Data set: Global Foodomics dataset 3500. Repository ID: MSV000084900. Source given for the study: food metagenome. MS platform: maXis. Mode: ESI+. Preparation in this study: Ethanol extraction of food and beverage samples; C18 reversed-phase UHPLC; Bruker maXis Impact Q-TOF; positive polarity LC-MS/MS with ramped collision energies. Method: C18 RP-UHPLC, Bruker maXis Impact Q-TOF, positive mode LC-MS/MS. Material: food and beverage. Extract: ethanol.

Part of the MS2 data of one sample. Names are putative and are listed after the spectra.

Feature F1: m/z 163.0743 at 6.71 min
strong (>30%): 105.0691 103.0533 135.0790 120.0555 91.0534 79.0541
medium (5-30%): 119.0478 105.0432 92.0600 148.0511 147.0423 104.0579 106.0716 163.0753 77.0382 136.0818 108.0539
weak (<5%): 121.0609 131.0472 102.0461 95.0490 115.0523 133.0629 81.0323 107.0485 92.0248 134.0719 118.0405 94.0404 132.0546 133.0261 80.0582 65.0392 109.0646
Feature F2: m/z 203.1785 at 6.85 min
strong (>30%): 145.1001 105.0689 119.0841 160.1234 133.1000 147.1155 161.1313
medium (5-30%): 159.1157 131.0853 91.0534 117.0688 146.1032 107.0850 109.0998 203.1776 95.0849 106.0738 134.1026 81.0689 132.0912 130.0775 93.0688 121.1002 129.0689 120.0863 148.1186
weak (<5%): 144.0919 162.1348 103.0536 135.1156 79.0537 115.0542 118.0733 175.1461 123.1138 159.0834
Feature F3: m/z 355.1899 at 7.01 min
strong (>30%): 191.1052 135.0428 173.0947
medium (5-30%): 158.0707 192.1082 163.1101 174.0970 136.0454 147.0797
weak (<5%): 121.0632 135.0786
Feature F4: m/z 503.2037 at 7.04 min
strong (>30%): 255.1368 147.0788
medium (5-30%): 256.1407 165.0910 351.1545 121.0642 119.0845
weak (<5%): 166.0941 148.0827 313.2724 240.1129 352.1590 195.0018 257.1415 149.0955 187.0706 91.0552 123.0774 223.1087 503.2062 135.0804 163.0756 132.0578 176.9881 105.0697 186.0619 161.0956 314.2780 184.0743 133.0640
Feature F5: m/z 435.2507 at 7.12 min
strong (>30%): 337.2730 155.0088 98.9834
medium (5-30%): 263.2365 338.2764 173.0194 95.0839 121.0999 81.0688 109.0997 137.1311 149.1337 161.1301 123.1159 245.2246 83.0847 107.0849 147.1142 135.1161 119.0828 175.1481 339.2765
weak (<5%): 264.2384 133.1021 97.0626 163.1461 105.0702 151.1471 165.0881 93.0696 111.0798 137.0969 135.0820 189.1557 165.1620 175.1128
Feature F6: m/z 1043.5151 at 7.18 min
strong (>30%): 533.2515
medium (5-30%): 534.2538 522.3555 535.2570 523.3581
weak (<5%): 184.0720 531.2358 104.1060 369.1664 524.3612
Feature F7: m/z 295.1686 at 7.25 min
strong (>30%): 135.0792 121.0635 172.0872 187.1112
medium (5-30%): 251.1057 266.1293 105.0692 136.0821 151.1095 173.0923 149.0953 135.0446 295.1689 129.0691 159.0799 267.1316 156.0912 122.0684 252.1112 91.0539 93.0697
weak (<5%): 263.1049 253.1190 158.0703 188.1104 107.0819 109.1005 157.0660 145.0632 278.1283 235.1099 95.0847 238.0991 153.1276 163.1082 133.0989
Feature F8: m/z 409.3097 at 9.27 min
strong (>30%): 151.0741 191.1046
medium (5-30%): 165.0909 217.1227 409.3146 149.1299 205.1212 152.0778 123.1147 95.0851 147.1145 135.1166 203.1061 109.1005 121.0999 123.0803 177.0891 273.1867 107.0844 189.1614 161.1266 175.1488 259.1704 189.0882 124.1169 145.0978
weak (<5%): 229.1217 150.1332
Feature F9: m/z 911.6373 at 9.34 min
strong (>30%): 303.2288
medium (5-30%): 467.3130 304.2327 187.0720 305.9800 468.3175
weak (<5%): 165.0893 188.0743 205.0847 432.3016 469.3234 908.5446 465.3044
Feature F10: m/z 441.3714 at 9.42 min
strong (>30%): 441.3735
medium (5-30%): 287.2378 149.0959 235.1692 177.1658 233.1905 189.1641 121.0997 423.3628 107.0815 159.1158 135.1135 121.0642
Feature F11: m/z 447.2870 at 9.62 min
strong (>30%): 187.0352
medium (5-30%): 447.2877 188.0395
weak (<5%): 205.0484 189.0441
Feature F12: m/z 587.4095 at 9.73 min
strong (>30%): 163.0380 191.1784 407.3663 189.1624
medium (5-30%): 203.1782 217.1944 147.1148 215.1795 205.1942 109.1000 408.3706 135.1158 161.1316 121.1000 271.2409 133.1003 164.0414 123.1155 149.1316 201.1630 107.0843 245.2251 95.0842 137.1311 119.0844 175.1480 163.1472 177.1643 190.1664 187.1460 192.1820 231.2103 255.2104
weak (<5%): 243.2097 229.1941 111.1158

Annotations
F1 (163.0743): Ion formula C10H11O2+; adduct and structure open. (p = 1.00).
Peaks:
77.0382 C6H5+ (loss of C4H6O2)
79.0541 C6H7+ (loss of C4H4O2)
91.0534 C7H7+ (loss of C3H4O2)
95.0490 C6H7O+ (loss of C4H4O)
103.0533 C8H7+ (loss of C2H4O2)
105.0691 C8H9+ (loss of C2H2O2)
115.0523 C9H7+ (loss of CH4O2)
119.0478 C8H7O+ (loss of C2H4O)
131.0472 C9H7O+ (loss of CH4O)
133.0629 C9H9O+ (loss of CH2O)
135.0790 C9H11O+ (loss of CO)
147.0423 C9H7O2+ (loss of CH4)
163.0753 C10H11O2+ precursor
F2 (203.1785): Ion formula C15H23+; adduct and structure open. (p = 1.00).
Peaks:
81.0689 C6H9+ (loss of C9H14)
91.0534 C7H7+ (loss of C8H16)
93.0688 C7H9+ (loss of C8H14)
95.0849 C7H11+ (loss of C8H12)
105.0689 C8H9+ (loss of C7H14)
107.0850 C8H11+ (loss of C7H12)
109.0998 C8H13+ (loss of C7H10)
117.0688 C9H9+ (loss of C6H14)
119.0841 C9H11+ (loss of C6H12)
121.1002 C9H13+ (loss of C6H10)
131.0853 C10H11+ (loss of C5H12)
133.1000 C10H13+ (loss of C5H10)
145.1001 C11H13+ (loss of C4H10)
147.1155 C11H15+ (loss of C4H8)
159.1157 C12H15+ (loss of C3H8)
161.1313 C12H17+ (loss of C3H6)
203.1776 C15H23+ precursor
F3 (355.1899): C22H27O4+; most likely C22H26O4 as [M+H]+. No structure assigned. (p = 0.92).
Peaks:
121.0632 C8H9O+
135.0428 C8H7O2+
147.0797 C10H11O+
163.1101 C11H15O+ (loss of C11H12O3)
173.0947 C12H13O+ (loss of C10H14O3)
191.1052 C12H15O2+ (loss of C10H12O2)
Candidates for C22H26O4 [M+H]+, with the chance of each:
COc1ccc(C(=O)C(C)C(C)C(C)C(=O)c2ccc(OC)cc2)cc1 (in silico): 0.10
COc1ccccc1C(=O)C(C)CCOc1cccc(C(=O)C(C)C)c1: 0.03
not listed: 0.87
F4 (503.2037): Not annotated.
F5 (435.2507): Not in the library, but it fragments like LPA 18:1 offset by -2.0157 = -H2. Ion C21H40O7P+, neutral C21H39O7P. Probably two fewer hydrogens (one more ring or double bond); the site is not known. Treat the relationship as a lead only.
Peaks:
81.0688 C6H9+
83.0847 C6H11+
93.0696 C7H9+
95.0839 C7H11+
97.0626 C6H9O+
98.9834 H4O4P+
105.0702 C8H9+
107.0849 C8H11+
109.0997 C8H13+
111.0798 C7H11O+
121.0999 C9H13+
123.1159 C9H15+
135.1161 C10H15+
137.1311 C10H17+
147.1142 C11H15+
151.1471 C11H19+
155.0088 C3H8O5P+
161.1301 C12H17+
163.1461 C12H19+
165.1620 C12H21+
173.0194 C3H10O6P+
175.1481 C13H19+
245.2246 C18H29+ (loss of C3H11O7P)
263.2365 C18H31O+ (loss of C3H9O6P)
337.2730 C21H37O3+ (loss of H3PO4)
F6 (1043.5151): Not annotated.
F7 (295.1686): Ion formula C20H23O2+; adduct and structure open. (p = 0.99).
Peaks:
91.0539 C7H7+
93.0697 C7H9+
105.0692 C8H9+ (loss of C12H14O2)
109.1005 C8H13+ (loss of C12H10O2)
121.0635 C8H9O+ (loss of C12H14O)
129.0691 C10H9+ (loss of C10H14O2)
135.0446 C8H7O2+ (loss of C12H16)
135.0792 C9H11O+ (loss of C11H12O)
145.0632 C10H9O+ (loss of C10H14O)
149.0953 C10H13O+ (loss of C10H10O)
151.1095 C10H15O+ (loss of C10H8O)
159.0799 C11H11O+ (loss of C9H12O)
187.1112 C13H15O+ (loss of C7H8O)
251.1057 C17H15O2+ (loss of C3H8)
253.1190 C17H17O2+ (loss of C3H6)
295.1689 C20H23O2+ precursor
F8 (409.3097): Ion formula C28H41O2+; adduct and structure open. Class: Prenol lipids. (p = 0.99).
Peaks:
95.0851 C7H11+
107.0844 C8H11+
109.1005 C8H13+
121.0999 C9H13+
123.0803 C8H11O+
123.1147 C9H15+
135.1166 C10H15+
147.1145 C11H15+
149.1299 C11H17+
151.0741 C9H11O2+
165.0909 C10H13O2+
175.1488 C13H19+
177.0891 C11H13O2+
189.0882 C12H13O2+
189.1614 C14H21+
191.1046 C12H15O2+
203.1061 C13H15O2+
205.1212 C13H17O2+
217.1227 C14H17O2+ (loss of C14H24)
229.1217 C15H17O2+ (loss of C13H24)
Candidates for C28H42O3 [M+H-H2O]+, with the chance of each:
13'-Hydroxy-gamma-tocotrienol, CC(=CCCC(C)=CCCC(C)=CCCC1(C)CCc2cc(O)c(C)c(C)c2O1)CO: 0.12
not listed: 0.88
F9 (911.6373): Unassigned.
F10 (441.3714): Ion formula C30H49O2+; adduct and structure open. Class: Prenol lipids. (p = 1.00).
Peaks:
121.0642 C8H9O+
121.0997 C9H13+
149.0959 C10H13O+
159.1158 C12H15+
189.1641 C14H21+
233.1905 C16H25O+
235.1692 C15H23O2+
287.2378 C20H31O+ (loss of C10H18O)
423.3628 C30H47O+ (loss of H2O)
441.3735 C30H49O2+ precursor
F11 (447.2870): C28H40NaO3+; most likely C28H40O3 as [M+Na]+. No structure assigned.
Peaks:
187.0352 C9H8NaO3+
447.2877 C28H40NaO3+ precursor
F12 (587.4095): Ion formula probably C39H55O4+. (p = 0.77).
Peaks:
95.0842 C7H11+
107.0843 C8H11+
109.1000 C8H13+
111.1158 C8H15+
119.0844 C9H11+
121.1000 C9H13+
123.1155 C9H15+
133.1003 C10H13+
135.1158 C10H15+
137.1311 C10H17+
147.1148 C11H15+
149.1316 C11H17+
161.1316 C12H17+
163.0380 C9H7O3+
163.1472 C12H19+
175.1480 C13H19+
177.1643 C13H21+
187.1460 C14H19+
189.1624 C14H21+
191.1784 C14H23+
201.1630 C15H21+
203.1782 C15H23+
205.1942 C15H25+
215.1795 C16H23+
217.1944 C16H25+
229.1941 C17H25+
231.2103 C17H27+
243.2097 C18H27+
245.2251 C18H29+
255.2104 C19H27+
271.2409 C20H31+
407.3663 C30H47+ (loss of C9H8O4)
